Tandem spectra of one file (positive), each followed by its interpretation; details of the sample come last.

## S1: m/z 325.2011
Strong, over 10%:
81.0703 [C6H9+], 95.0855 [C7H11+], 97.0649 [C6H9O+], 99.0442 [C5H7O2+], 99.0805 [C6H11O+], 101.0599 [C5H9O2+], 107.0856 [C8H11+], 109.0650 [C7H9O+], 109.1014 [C8H13+], 111.0805 [C7H11O+], 113.0597 [C6H9O2+], 115.0754 [C6H11O2+], 119.0857 [C9H11+], 121.1013, 123.0805, 125.0961 [C8H13O+], 127.0755 [C7H11O2+], 129.0552 [C6H9O3+], 133.1013, 137.0961, 139.0753 [C8H11O2+], 139.1119 [C9H15O+], 151.0755 [C9H11O2+], 153.0912 [C9H13O2+], 163.1118 [C11H15O+], 165.0912 [C10H13O2+], 169.0860 [C9H13O3+], 179.1069 [C11H15O2+], 189.1275 [C13H17O+], 195.1019 [C11H15O3+], 207.1378 [C13H19O2+], 233.1535 [C15H21O2+ (loss of C3H8O3)], 267.1589 [C15H23O4+ (loss of C3H6O)], 289.1790, 307.1903 [C18H27O4+ (loss of H2O)], 325.1998 [C18H29O5+ precursor]
What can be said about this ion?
Composition C18H29O5+; not identified further. It comes off at 7.0 min.

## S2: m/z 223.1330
Strong, over 10%:
85.0652 [C5H9O+], 93.0700 [C7H9+], 95.0856 [C7H11+], 105.0700 [C8H9+], 107.0856 [C8H11+], 109.0650 [C7H9O+], 109.1012 [C8H13+], 111.0443 [C6H7O2+], 111.0805 [C7H11O+], 113.0598 [C6H9O2+], 117.0699 [C9H9+], 119.0856 [C9H11+], 121.1013, 123.0806, 123.1171 [C9H15+], 131.0858 [C10H11+ (loss of C3H8O3)], 135.0803 [C9H11O+ (loss of C4H8O2)], 135.1169 [C10H15+ (loss of C3H4O3)], 145.1012 [C11H13+ (loss of C2H6O3)], 147.1169 [C11H15+ (loss of C2H4O3)], 149.0233, 149.0963 [C10H13O+ (loss of C3H6O2)], 149.1326 [C11H17+ (loss of C2H2O3)], 159.1169, 163.1117 [C11H15O+ (loss of C2H4O2)], 177.1275 [C12H17O+ (loss of CH2O2)], 187.1485, 205.1225 [C13H17O2+ (loss of H2O)], 223.1328 [C13H19O3+ precursor]
Weak, up to 10%:
81.0701 [C6H9+], 83.0857 [C6H11+], 95.0492 [C6H7O+], 97.0647 [C6H9O+], 121.0653 [C8H9O+], 125.0959 [C8H13O+ (loss of C5H6O2)], 165.0918 [C10H13O2+ (loss of C3H6O)]
Which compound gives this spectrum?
Composition C13H19O3+; not identified further. It comes off at 7.0 min.

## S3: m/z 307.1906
Strong, over 10%:
109.0650 [C7H9O+], 109.1013 [C8H13+], 123.0806, 151.0756 [C9H11O2+], 189.1277 [C13H17O+], 207.1382 [C13H19O2+], 271.1696 [C18H23O2+ (loss of 2 H2O)], 289.1802 [C18H25O3+ (loss of H2O)], 307.1906 [C18H27O4+ precursor]
Weak, up to 10%:
81.0700, 93.0702, 95.0857 [C7H11+], 97.0651, 111.0806 [C7H11O+], 113.0598 [C6H9O2+], 119.0857 [C9H11+], 121.1011, 127.0755 [C7H11O2+], 133.1012, 135.0804, 137.0961, 145.1014 [C11H13+], 147.0808, 149.0959 [C10H13O+], 153.0912 [C9H13O2+], 161.0964 [C11H13O+], 163.1122 [C11H15O+], 179.1069 [C11H15O2+], 191.1071 [C12H15O2+], 203.1435, 213.1274 [C15H17O+ (loss of C3H10O3)], 229.1591 [C16H21O+ (loss of C2H6O3)], 231.1379 [C15H19O2+ (loss of C3H8O2)], 249.1487 [C15H21O3+ (loss of C3H6O)], 257.1151, 289.1431
What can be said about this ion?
Composition C18H27O4+; not identified further. It comes off at 6.9 min.

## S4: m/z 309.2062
Strong, over 10%:
93.0700 [C7H9+], 95.0856 [C7H11+], 97.0650 [C6H9O+], 107.0857 [C8H11+], 109.0648 [C7H9O+], 109.1014 [C8H13+], 111.0806 [C7H11O+], 113.0598 [C6H9O2+], 121.1014, 123.0806, 137.0962, 153.0912 [C9H13O2+], 169.0863 [C9H13O3+], 171.1017 [C9H15O3+], 291.1583, 291.1953 [C18H27O3+ (loss of H2O)], 309.2047 [C18H29O4+ precursor]
Weak, up to 10%:
99.0804 [C6H11O+], 119.0857 [C9H11+], 123.1170 [C9H15+], 125.0961 [C8H13O+], 133.1012, 135.0807 [C9H11O+], 139.0756 [C8H11O2+], 139.1119 [C9H15O+], 145.1015 [C11H13+], 147.1171 [C11H15+], 155.1067 [C9H15O2+], 159.1172, 163.1120 [C11H15O+], 175.1119 [C12H15O+], 187.1482 [C14H19+], 215.1442 [C15H19O+ (loss of C3H10O3)], 233.1532 [C15H21O2+ (loss of C3H8O2)], 251.1643 [C15H23O3+ (loss of C3H6O)], 273.1844 [C18H25O2+ (loss of 2 H2O)]
Best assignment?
Composition C18H29O4+; not identified further. It comes off at 6.9 min.

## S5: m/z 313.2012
Strong, over 10%:
101.0599 [C5H9O2+], 115.0755 [C6H11O2+], 119.0857 [C9H11+], 121.1013, 123.0805, 147.0806 [C10H11O+], 151.0756 [C9H11O2+], 165.0912 [C10H13O2+], 189.1276, 193.0862, 203.1434 [C14H19O+], 207.1381 [C13H19O2+], 213.1277 [C15H17O+], 221.1540 [C14H21O2+ (loss of C3H8O3)], 231.1383 [C15H19O2+ (loss of C2H10O3)], 249.1487 [C15H21O3+ (loss of C2H8O2)], 263.1646 [C16H23O3+ (loss of CH6O2)], 281.1751 [C16H25O4+ (loss of CH4O)], 295.1914 [C17H27O4+ (loss of H2O)], 313.2025 [C17H29O5+ precursor]
Weak, up to 10%:
95.0856 [C7H11+], 97.0650 [C6H9O+], 107.0856 [C8H11+], 109.0650 [C7H9O+], 109.1014 [C8H13+], 133.0649 [C9H9O+], 137.0963, 139.1119 [C9H15O+], 141.0911 [C8H13O2+], 149.0964 [C10H13O+], 169.0863 [C9H13O3+], 170.0896, 175.0757, 179.1069 [C11H15O2+], 185.1328 [C14H17+], 207.1024
Identity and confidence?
Composition C17H29O5+; not identified further. It comes off at 6.9 min.

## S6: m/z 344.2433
Strong, over 10%:
85.0649 [C5H9O+], 93.0698 [C7H9+], 95.0856 [C7H11+], 97.0649 [C6H9O+], 99.0442 [C5H7O2+], 101.0598 [C5H9O2+], 107.0856 [C8H11+], 109.0649 [C7H9O+], 109.1013 [C8H13+], 111.0806 [C7H11O+], 113.0598 [C6H9O2+], 115.0754 [C6H11O2+], 119.0857 [C9H11+], 121.1013, 123.0805, 123.1166 [C9H15+], 125.0962 [C8H13O+], 133.1013, 135.1170 [C10H15+], 137.0963, 139.0753 [C8H11O2+], 141.0910 [C8H13O2+], 143.1068 [C8H15O2+], 147.1170 [C11H15+], 155.1066 [C9H15O2+], 163.1118 [C11H15O+], 169.0862 [C9H13O3+], 177.1289, 195.1380 [C12H19O2+], 251.1640 [C15H23O3+ (loss of C3H11NO2)], 263.1643 [C16H23O3+ (loss of C2H11NO2)], 273.1852 [C18H25O2+ (loss of H9NO3)], 281.1750 [C16H25O4+ (loss of C2H9NO)], 291.1958 [C18H27O3+ (loss of 2 H2O + NH3)], 309.1699, 309.2064 [C18H29O4+ (loss of H2O + NH3)]
What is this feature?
Composition C18H34NO5+; not identified further. It comes off at 7.0 min.

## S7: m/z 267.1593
Strong, over 10%:
81.0701 [C6H9+], 109.0649 [C7H9O+], 111.0441 [C6H7O2+], 119.0857 [C9H11+], 121.1013, 123.0805, 125.0961 [C8H13O+], 135.0805 [C9H11O+], 143.1068 [C8H15O2+], 163.1119 [C11H15O+], 169.0861 [C9H13O3+ (loss of C6H10O)], 185.1326 [C14H17+ (loss of CH6O4)], 203.1433 [C14H19O+ (loss of CH2O2 + H2O)], 267.1592 [C15H23O4+ precursor]
Weak, up to 10%:
85.0650, 95.0856, 97.0649, 101.0598 [C5H9O2+], 107.0856 [C8H11+], 109.1013 [C8H13+], 113.0597 [C6H9O2+], 115.0754, 133.1012, 137.0962, 141.0911 [C8H13O2+], 145.1013 [C11H13+], 147.1169, 157.1013 [C12H13+], 161.1326 [C12H17+], 170.1091, 171.1016, 173.0963, 189.1276 [C13H17O+ (loss of C2H6O3)], 191.1067 [C12H15O2+ (loss of C3H8O2)], 213.1276, 249.1485
What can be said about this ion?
Composition C15H23O4+; not identified further. It comes off at 6.9 min.

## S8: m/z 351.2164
Strong, over 10%:
95.0857 [C7H11+], 97.0649 [C6H9O+], 105.0699 [C8H9+], 107.0856 [C8H11+], 109.0648 [C7H9O+], 109.1013 [C8H13+], 119.0857 [C9H11+], 121.1014, 123.0804, 131.0855 [C10H11+], 133.1012, 137.0965, 139.0755 [C8H11O2+], 149.0965 [C10H13O+], 151.0755 [C9H11O2+], 161.0963 [C11H13O+], 175.1122 [C12H15O+], 179.1069 [C11H15O2+], 293.1726, 315.1946, 333.2061 [C20H29O4+ (loss of H2O)], 351.2151 [C20H31O5+ precursor]
Weak, up to 10%:
79.0545 [C6H7+], 81.0701 [C6H9+], 91.0543 [C7H7+], 93.0699 [C7H9+], 95.0491 [C6H7O+], 99.0442 [C5H7O2+], 111.0805 [C7H11O+], 121.0648 [C8H9O+], 135.0807 [C9H11O+], 145.1013 [C11H13+], 165.0913 [C10H13O2+], 189.1279 [C13H17O+], 207.1380 [C13H19O2+], 243.1380
What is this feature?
Composition C20H31O5+; not identified further. It comes off at 6.9 min.

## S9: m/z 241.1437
Strong, over 10%:
95.0857 [C7H11+], 97.0649 [C6H9O+], 103.0392 [C4H7O3+], 119.0857 [C9H11+], 121.1013, 123.0806, 139.1118 [C9H15O+], 159.1171, 163.1119 [C11H15O+ (loss of C2H6O3)], 177.1276 [C12H17O+ (loss of CH2O2 + H2O)], 183.1018 [C10H15O3+ (loss of C3H6O)]
Weak, up to 10%:
81.0701, 85.0286, 85.0650 [C5H9O+], 93.0700 [C7H9+], 99.0443, 107.0857 [C8H11+], 109.0649 [C7H9O+], 111.0443 [C6H7O2+], 113.0598 [C6H9O2+], 125.0599, 127.0391 [C6H7O3+], 127.0754, 135.1170 [C10H15+], 137.0962, 145.1013 [C11H13+ (loss of C2H8O4)], 165.0912 [C10H13O2+ (loss of C3H8O2)], 187.1120 [C13H15O+ (loss of 3 H2O)], 205.1226 [C13H17O2+ (loss of 2 H2O)], 223.1331 [C13H19O3+ (loss of H2O)], 241.1431 [C13H21O4+ precursor]
Annotation?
Ion C13H21O4+, likely [M+H]+ of C13H20O4; structure open. It comes off at 6.9 min.

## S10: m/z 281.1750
Strong, over 10%:
81.0701 [C6H9+], 95.0856 [C7H11+], 107.0857 [C8H11+], 109.0650 [C7H9O+], 109.1014 [C8H13+], 111.0442 [C6H7O2+], 119.0857 [C9H11+], 121.1013, 123.0805, 125.0598 [C7H9O2+], 125.0962 [C8H13O+], 133.1012, 137.0964, 145.1014 [C11H13+], 147.0806 [C10H11O+], 147.1169 [C11H15+], 149.0961 [C10H13O+], 151.0755 [C9H11O2+], 161.0961 [C11H13O+], 163.1118 [C11H15O+], 175.0757, 179.1069 [C11H15O2+], 185.1326 [C14H17+ (loss of C2H8O4)], 187.1482 [C14H19+ (loss of C2H6O4)], 189.1273 [C13H17O+ (loss of C3H8O3)], 193.0862 [C11H13O3+ (loss of C5H12O)], 203.1435 [C14H19O+ (loss of C2H6O3)], 207.1021 [C12H15O3+ (loss of C4H10O)], 207.1376 [C13H19O2+ (loss of C3H6O2)], 213.1278 [C15H17O+ (loss of CH8O3)], 231.1381 [C15H19O2+ (loss of CH6O2)], 245.1539 [C16H21O2+ (loss of 2 H2O)], 249.1486 [C15H21O3+ (loss of CH4O)], 253.0977, 263.1646 [C16H23O3+ (loss of H2O)], 281.1740 [C16H25O4+ precursor]
Annotation?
Composition C16H25O4+; not identified further. It comes off at 6.9 min.

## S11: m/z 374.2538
Strong, over 10%:
93.0699 [C7H9+], 95.0857 [C7H11+], 97.0649 [C6H9O+], 99.0443 [C5H7O2+], 101.0599 [C5H9O2+], 107.0856 [C8H11+], 109.0650 [C7H9O+], 109.1015 [C8H13+], 111.0443 [C6H7O2+], 111.0806 [C7H11O+], 113.0598 [C6H9O2+], 115.0758 [C6H11O2+], 119.0857 [C9H11+], 121.1013, 123.0806, 123.1170 [C9H15+], 125.0963 [C8H13O+], 133.1017, 137.0961, 139.0755 [C8H11O2+], 141.0912 [C8H13O2+], 147.1171 [C11H15+], 149.1328 [C11H17+], 151.1118 [C10H15O+], 153.0913 [C9H13O2+], 155.1068 [C9H15O2+], 169.0863 [C9H13O3+], 171.1015 [C9H15O3+], 175.1121 [C12H15O+], 177.1281 [C12H17O+], 195.1385 [C12H19O2+], 275.2006 [C18H27O2+ (loss of CH9NO4)], 293.2110 [C18H29O3+ (loss of CH7NO3)], 303.1953 [C19H27O3+ (loss of H9NO3)], 321.2057 [C19H29O4+ (loss of 2 H2O + NH3)], 339.2175 [C19H31O5+ (loss of H2O + NH3)]
Identity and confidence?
Ion C19H36NO6+, likely [M+NH4]+ of C19H32O6; structure open. It comes off at 6.9 min.

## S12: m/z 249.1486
Strong, over 10%:
81.0701 [C6H9+], 93.0699 [C7H9+], 95.0492 [C6H7O+], 95.0856 [C7H11+], 105.0700 [C8H9+], 107.0856 [C8H11+], 119.0855 [C9H11+], 121.0648 [C8H9O+], 121.1013, 123.0806, 133.0649 [C9H9O+], 133.1012, 145.1015 [C11H13+], 147.0806 [C10H11O+], 149.0597 [C9H9O2+], 149.0962 [C10H13O+], 151.0757 [C9H11O2+ (loss of C6H10O)], 157.1017 [C12H13+ (loss of C3H8O3)], 161.1329 [C12H17+ (loss of C3H4O3)], 163.0756 [C10H11O2+ (loss of C5H10O)], 171.1166 [C13H15+ (loss of C2H6O3)], 173.0966 [C12H13O+ (loss of C3H8O2)], 175.0756 [C11H11O2+ (loss of C4H10O)], 175.1117 [C12H15O+ (loss of C3H6O2)], 185.1325 [C14H17+ (loss of CH2O2 + H2O)], 189.1275 [C13H17O+ (loss of C2H4O2)], 193.0860 [C11H13O3+ (loss of C4H8)], 195.1174 [C15H15+ (loss of 3 H2O)], 203.1429 [C14H19O+ (loss of CH2O2)], 213.1278 [C15H17O+ (loss of 2 H2O)], 231.1381 [C15H19O2+ (loss of H2O)], 249.1488 [C15H21O3+ precursor]
Weak, up to 10%:
109.0648 [C7H9O+], 113.0598 [C6H9O2+], 143.0858 [C11H11+], 147.1170 [C11H15+]
What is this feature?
Composition C15H21O3+; not identified further. It comes off at 7.0 min.

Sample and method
Organism: Pseudo-nitzschia cuspidata
MS platform: Q Exactive
Sample metadata: treatment: jasmonic acid; method: Q Exactive
Data set: 220420 PcuspJA EnvMetabOrbi
Accession: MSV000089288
